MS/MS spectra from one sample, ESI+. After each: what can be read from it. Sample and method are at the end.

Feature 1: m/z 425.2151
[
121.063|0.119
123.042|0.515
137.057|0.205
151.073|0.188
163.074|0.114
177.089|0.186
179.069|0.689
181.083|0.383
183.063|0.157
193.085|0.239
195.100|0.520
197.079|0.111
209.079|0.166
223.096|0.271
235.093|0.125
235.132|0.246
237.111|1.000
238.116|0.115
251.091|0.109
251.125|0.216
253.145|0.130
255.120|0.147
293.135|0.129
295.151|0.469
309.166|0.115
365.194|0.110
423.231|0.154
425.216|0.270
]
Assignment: Ion C20H34NaO8+, likely [M+Na]+ of C20H34O8; structure open. RT 604 s.
Peak formulas, by exact mass: 121.063: C6H10NaO+; 137.057: C6H10NaO2+; 151.073: C7H12NaO2+; 163.074: C8H12NaO2+; 177.089: C9H14NaO2+; 179.069: C8H12NaO3+; 181.083: C8H14NaO3+; 183.063: C7H12NaO4+; 193.085: C9H14NaO3+; 195.100: C9H16NaO3+; 197.079: C8H14NaO4+; 209.079: C9H14NaO4+; 235.093: C11H16NaO4+; 251.091: C11H16NaO5+; 251.125: C12H20NaO4+; 255.120: C11H20NaO5+; 293.135: C14H22NaO5+; 295.151: C14H24NaO5+; 309.166: C15H26NaO5+; 365.194: C18H30NaO6+ (loss of C2H4O2); 425.216: precursor

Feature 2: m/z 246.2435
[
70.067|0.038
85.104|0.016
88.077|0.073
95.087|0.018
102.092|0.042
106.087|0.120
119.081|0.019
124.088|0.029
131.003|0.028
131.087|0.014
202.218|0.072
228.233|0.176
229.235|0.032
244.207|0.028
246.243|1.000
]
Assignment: Ion formula C14H32NO2+; adduct and structure open. RT 273 s.
Peak formulas, by exact mass: 95.087: C7H11+; 202.218: C12H28NO+ (loss of C2H4O); 228.233: C14H30NO+ (loss of H2O); 246.243: precursor

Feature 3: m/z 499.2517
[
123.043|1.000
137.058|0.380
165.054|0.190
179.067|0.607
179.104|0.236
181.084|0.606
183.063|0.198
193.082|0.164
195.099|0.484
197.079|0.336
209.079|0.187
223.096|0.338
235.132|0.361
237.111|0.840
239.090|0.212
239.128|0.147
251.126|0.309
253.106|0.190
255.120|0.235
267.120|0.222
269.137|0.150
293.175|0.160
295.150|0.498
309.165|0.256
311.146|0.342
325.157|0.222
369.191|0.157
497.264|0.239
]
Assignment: No annotation. RT 612 s.

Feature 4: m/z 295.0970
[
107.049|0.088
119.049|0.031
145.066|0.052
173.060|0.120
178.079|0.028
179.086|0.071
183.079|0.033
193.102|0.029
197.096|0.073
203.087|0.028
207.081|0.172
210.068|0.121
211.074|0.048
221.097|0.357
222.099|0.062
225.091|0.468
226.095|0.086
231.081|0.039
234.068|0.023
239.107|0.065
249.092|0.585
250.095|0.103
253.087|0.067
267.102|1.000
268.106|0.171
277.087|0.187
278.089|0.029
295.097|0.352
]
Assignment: Ion formula C18H15O4+; adduct and structure open. RT 223 s.
Peak formulas, by exact mass: 107.049: C7H7O+; 145.066: C10H9O+; 173.060: C11H9O2+; 179.086: C14H11+; 197.096: C14H13O+ (loss of C4H2O3); 207.081: C15H11O+ (loss of C3H4O3); 211.074: C14H11O2+ (loss of C4H4O2); 221.097: C16H13O+ (loss of C2H2O3); 225.091: C15H13O2+ (loss of C3H2O2); 239.107: C16H15O2+ (loss of C2O2); 249.092: C17H13O2+ (loss of CH2O2); 253.087: C16H13O3+ (loss of C2H2O); 267.102: C17H15O3+ (loss of CO); 277.087: C18H13O3+ (loss of H2O); 295.097: precursor

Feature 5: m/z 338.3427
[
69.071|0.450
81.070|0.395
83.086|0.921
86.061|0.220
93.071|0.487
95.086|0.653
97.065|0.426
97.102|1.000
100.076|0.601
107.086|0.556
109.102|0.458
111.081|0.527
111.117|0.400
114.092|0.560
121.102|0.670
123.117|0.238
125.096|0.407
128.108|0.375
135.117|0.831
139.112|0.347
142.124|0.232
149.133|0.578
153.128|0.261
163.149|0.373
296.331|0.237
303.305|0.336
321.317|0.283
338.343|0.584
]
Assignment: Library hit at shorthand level: FA 22:1 amide | C22H43NO | [M+H]+. (fatty acid amide). RT 547 s.
Peak formulas, by exact mass: 69.071: C5H9+; 81.070: C6H9+; 83.086: C6H11+; 86.061: C4H8NO+; 93.071: C7H9+; 95.086: C7H11+; 97.065: C6H9O+; 97.102: C7H13+; 100.076: C5H10NO+; 107.086: C8H11+; 109.102: C8H13+; 111.081: C7H11O+; 111.117: C8H15+; 114.092: C6H12NO+; 121.102: C9H13+; 123.117: C9H15+; 125.096: C8H13O+; 128.108: C7H14NO+; 135.117: C10H15+; 139.112: C9H15O+; 142.124: C8H16NO+; 149.133: C11H17+; 153.128: C10H17O+; 163.149: C12H19+; 303.305: C22H39+ (loss of H2O + NH3); 321.317: C22H41O+ (loss of NH3); 338.343: precursor

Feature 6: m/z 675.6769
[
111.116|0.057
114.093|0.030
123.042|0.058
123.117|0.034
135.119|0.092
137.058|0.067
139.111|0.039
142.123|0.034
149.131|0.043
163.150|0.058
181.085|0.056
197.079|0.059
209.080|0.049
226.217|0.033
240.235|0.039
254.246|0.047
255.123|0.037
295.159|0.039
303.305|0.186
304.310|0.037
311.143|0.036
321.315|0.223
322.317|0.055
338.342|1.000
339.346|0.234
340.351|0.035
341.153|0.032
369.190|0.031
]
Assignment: Ion formula C44H87N2O2+; adduct and structure open. Class: Fatty Acyls. RT 548 s.
Peak formulas, by exact mass: 135.119: C10H15+; 149.131: C6H17N2O2+; 163.150: C12H19+; 321.315: C22H41O+; 338.342: C22H44NO+

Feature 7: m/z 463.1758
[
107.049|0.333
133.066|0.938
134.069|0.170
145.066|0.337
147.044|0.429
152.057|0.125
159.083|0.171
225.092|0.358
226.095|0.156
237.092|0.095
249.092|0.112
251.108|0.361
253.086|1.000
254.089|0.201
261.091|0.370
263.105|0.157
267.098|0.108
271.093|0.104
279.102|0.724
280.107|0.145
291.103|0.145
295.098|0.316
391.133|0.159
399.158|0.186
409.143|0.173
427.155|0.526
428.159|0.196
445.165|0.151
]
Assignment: Ion formula C27H27O7+; adduct and structure open. RT 269 s.
Peak formulas, by exact mass: 107.049: C7H7O+; 133.066: C9H9O+; 145.066: C10H9O+; 147.044: C9H7O2+; 159.083: C11H11O+; 225.092: C15H13O2+; 237.092: C16H13O2+; 249.092: C17H13O2+; 251.108: C17H15O2+; 253.086: C16H13O3+; 261.091: C18H13O2+; 279.102: C18H15O3+; 291.103: C19H15O3+; 295.098: C18H15O4+; 391.133: C27H19O3+ (loss of H8O4); 399.158: C26H23O4+ (loss of CH2O2 + H2O); 409.143: C27H21O4+ (loss of 3 H2O); 427.155: C27H23O5+ (loss of 2 H2O); 445.165: C27H25O6+ (loss of H2O)

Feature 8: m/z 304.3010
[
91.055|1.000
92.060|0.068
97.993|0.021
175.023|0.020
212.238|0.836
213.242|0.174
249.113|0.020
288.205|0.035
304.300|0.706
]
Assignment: Benzododecinium, CCCCCCCCCCCC[N+](C)(C)Cc1ccccc1 or a close isomer (C21H38N, [M]+). Class: Benzene and substituted derivatives. RT 380 s.
Peak formulas, by exact mass: 91.055: C7H7+; 212.238: C14H30N+ (loss of C7H8); 304.300: precursor
Structure candidates for C21H38N [M]+, most likely first: Benzododecinium, CCCCCCCCCCCC[N+](C)(C)Cc1ccccc1: 96%; none of these: 4%

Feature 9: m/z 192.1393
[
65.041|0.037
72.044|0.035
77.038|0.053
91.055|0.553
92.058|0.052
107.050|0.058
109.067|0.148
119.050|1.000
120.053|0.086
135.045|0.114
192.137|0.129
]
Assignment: Ion formula C12H18NO+; adduct and structure open. Class: Benzene and substituted derivatives. RT 283 s.
Peak formulas, by exact mass: 77.038: C6H5+; 91.055: C7H7+; 107.050: C7H7O+ (loss of C5H11N); 119.050: C8H7O+ (loss of C4H11N); 192.137: precursor

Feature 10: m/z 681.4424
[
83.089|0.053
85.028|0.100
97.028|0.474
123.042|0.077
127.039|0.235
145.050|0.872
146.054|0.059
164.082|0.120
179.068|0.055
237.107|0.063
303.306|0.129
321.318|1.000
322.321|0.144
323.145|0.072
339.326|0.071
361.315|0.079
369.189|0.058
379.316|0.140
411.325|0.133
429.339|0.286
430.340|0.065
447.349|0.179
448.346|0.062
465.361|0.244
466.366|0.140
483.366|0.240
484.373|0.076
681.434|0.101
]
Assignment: Not annotated. RT 389 s.

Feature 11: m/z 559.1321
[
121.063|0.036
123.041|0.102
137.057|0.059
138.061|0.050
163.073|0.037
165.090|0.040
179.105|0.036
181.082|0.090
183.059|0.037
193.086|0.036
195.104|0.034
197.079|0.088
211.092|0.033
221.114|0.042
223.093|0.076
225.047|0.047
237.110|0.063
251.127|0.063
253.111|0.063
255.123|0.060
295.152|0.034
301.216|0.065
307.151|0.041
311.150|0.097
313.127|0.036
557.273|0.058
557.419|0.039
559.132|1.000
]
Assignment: Not annotated. RT 497 s.

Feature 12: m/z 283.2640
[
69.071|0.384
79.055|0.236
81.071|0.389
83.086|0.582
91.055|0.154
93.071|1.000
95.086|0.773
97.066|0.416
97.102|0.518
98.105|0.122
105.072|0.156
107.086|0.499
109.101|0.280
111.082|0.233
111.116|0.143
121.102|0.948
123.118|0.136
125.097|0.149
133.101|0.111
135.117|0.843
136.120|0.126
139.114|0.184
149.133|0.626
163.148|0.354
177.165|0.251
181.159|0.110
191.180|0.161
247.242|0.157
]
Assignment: Ion C18H35O2+, likely [M+H]+ of C18H34O2; structure open. Class: Fatty Acyls. RT 422 s.
Peak formulas, by exact mass: 69.071: C5H9+; 79.055: C6H7+; 81.071: C6H9+; 83.086: C6H11+; 91.055: C7H7+; 93.071: C7H9+; 95.086: C7H11+; 97.066: C6H9O+; 97.102: C7H13+; 105.072: C8H9+; 107.086: C8H11+; 109.101: C8H13+; 111.082: C7H11O+; 111.116: C8H15+; 121.102: C9H13+; 123.118: C9H15+; 125.097: C8H13O+; 133.101: C10H13+; 135.117: C10H15+; 139.114: C9H15O+; 149.133: C11H17+; 181.159: C12H21O+; 247.242: C18H31+ (loss of 2 H2O)

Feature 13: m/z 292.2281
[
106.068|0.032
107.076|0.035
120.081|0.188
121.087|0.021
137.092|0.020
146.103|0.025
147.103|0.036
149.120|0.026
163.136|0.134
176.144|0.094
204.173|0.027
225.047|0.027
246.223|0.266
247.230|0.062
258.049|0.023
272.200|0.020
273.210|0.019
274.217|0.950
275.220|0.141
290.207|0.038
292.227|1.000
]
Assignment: Ion C18H30NO2+, likely [M+H]+ of C18H29NO2; structure open. RT 257 s.
Peak formulas, by exact mass: 120.081: C8H10N+; 176.144: C12H18N+; 246.223: C17H28N+ (loss of CH2O2); 274.217: C18H28NO+ (loss of H2O); 292.227: precursor

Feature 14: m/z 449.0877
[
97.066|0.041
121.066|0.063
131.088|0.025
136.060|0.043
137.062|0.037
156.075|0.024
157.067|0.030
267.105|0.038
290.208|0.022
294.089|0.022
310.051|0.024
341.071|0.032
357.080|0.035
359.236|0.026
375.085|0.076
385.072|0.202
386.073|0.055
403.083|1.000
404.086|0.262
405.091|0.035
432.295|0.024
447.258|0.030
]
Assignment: Ion C24H17O9+, likely [M+H]+ of C24H16O9; structure open. RT 244 s.
Peak formulas, by exact mass: 121.066: C8H9O+; 375.085: C22H15O6+ (loss of C2H2O3); 385.072: C23H13O6+ (loss of CH2O2 + H2O); 403.083: C23H15O7+ (loss of CH2O2)
Structure candidates for C24H16O9 [M+H]+, most likely first: CC(C(=O)O)c1c(O)cc2c(c1C(=O)O)C1(OC(=O)c3ccccc31)c1ccc(O)cc1O2: 4%; 11-O-Demethyl-6-deoxypradinone I, Cc1cc2c(c(O)c1C(=O)O)-c1c(cc3c(c1O)C(=O)c1cc(O)cc(O)c1C3=O)CC2O: 4%; CC(C(=O)O)c1ccc2c(c1C(=O)O)C(=O)OC21c2ccc(O)cc2Oc2cc(O)ccc21: 4%; none of these: 88%

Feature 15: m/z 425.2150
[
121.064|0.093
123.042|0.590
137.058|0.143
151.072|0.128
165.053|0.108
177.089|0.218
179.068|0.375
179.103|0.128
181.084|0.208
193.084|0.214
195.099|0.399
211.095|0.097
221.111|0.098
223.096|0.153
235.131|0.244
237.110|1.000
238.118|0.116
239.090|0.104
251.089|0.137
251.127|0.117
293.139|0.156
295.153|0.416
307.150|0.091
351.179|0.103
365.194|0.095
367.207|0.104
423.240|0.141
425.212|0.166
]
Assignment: Ion C20H34NaO8+, likely [M+Na]+ of C20H34O8; structure open. RT 634 s.
Peak formulas, by exact mass: 137.058: C6H10NaO2+; 151.072: C7H12NaO2+; 165.053: C7H10NaO3+; 177.089: C9H14NaO2+; 179.068: C8H12NaO3+; 181.084: C8H14NaO3+; 193.084: C9H14NaO3+; 195.099: C9H16NaO3+; 211.095: C9H16NaO4+; 235.131: C12H20NaO3+; 239.090: C10H16NaO5+; 251.089: C11H16NaO5+; 293.139: C14H22NaO5+; 307.150: C15H24NaO5+; 365.194: C18H30NaO6+ (loss of C2H4O2); 425.212: precursor

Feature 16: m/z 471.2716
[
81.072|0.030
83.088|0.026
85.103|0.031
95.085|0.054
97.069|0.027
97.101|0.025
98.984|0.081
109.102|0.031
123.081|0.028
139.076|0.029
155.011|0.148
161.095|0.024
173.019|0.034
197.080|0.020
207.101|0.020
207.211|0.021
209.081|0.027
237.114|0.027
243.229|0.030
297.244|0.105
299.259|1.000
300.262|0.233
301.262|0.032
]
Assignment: [M+H]+ of LPG 15:0, C21H43O9P. RT 375 s.
Peak formulas, by exact mass: 95.085: C7H11+; 98.984: H4O4P+; 155.011: C3H8O5P+; 297.244: C18H33O3+; 299.259: C18H35O3+

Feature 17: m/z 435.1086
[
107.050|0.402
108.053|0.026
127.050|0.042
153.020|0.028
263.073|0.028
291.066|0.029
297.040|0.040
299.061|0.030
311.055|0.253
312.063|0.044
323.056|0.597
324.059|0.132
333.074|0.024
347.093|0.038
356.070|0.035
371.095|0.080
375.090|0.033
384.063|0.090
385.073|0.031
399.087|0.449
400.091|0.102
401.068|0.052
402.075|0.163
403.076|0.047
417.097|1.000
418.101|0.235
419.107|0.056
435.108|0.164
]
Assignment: Ion C24H19O8+, likely [M+H]+ of C24H18O8; structure open. RT 244 s.
Peak formulas, by exact mass: 107.050: C7H7O+; 311.055: C17H11O6+; 323.056: C18H11O6+; 371.095: C23H15O5+ (loss of CH2O2 + H2O); 399.087: C24H15O6+ (loss of 2 H2O); 401.068: C23H13O7+ (loss of CH6O); 417.097: C24H17O7+ (loss of H2O); 435.108: precursor

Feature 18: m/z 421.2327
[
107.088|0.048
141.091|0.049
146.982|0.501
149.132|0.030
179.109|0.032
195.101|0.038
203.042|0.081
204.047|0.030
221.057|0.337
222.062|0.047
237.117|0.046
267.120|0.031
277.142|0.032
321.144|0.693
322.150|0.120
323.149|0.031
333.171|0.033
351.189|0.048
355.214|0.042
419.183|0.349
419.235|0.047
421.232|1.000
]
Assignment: Ion C18H39NaO7P+, likely [M+Na]+ of C18H39O7P; structure open. Class: Organic phosphoric acids and derivatives. RT 399 s.
Peak formulas, by exact mass: 107.088: C8H11+; 146.982: C2H5NaO4P+; 179.109: C11H15O2+; 321.144: C12H27NaO6P+; 351.189: C14H33NaO6P+ (loss of C4H6O); 421.232: precursor
Structure candidates for C18H39O7P [M+Na]+, most likely first: Tri(butoxyethyl)phosphate, CCCCOCCOP(=O)(OCCOCCCC)OCCOCCCC: 16%; none of these: 84%

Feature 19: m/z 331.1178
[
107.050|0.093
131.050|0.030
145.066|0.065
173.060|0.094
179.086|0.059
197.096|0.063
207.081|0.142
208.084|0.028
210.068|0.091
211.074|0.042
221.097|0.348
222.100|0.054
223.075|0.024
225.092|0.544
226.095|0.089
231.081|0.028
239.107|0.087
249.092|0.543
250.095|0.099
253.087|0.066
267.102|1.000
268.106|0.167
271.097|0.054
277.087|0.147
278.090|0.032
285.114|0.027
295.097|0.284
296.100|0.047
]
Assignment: Ion C18H19O6+, likely [M+H]+ of C18H18O6; structure open. RT 223 s.
Peak formulas, by exact mass: 107.050: C7H7O+; 145.066: C10H9O+; 173.060: C11H9O2+; 179.086: C14H11+; 197.096: C14H13O+; 207.081: C15H11O+; 221.097: C16H13O+; 225.092: C15H13O2+; 239.107: C16H15O2+ (loss of C2H4O4); 249.092: C17H13O2+ (loss of CH6O4); 253.087: C16H13O3+ (loss of C2H6O3); 267.102: C17H15O3+ (loss of CH2O2 + H2O); 271.097: C16H15O4+ (loss of C2H4O2); 277.087: C18H13O3+ (loss of 3 H2O); 295.097: C18H15O4+ (loss of 2 H2O)

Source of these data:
Organism: Rhinoceros unicornis
Mass spectrometer: maXis
Study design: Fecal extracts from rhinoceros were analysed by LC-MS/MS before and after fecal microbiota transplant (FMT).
Material: feces
Method: maXis C18 UHPLC positive
Extract: methanol
Title: SD Zoo - Rhino FMT - Maxis
Keywords: Rhino, fecal
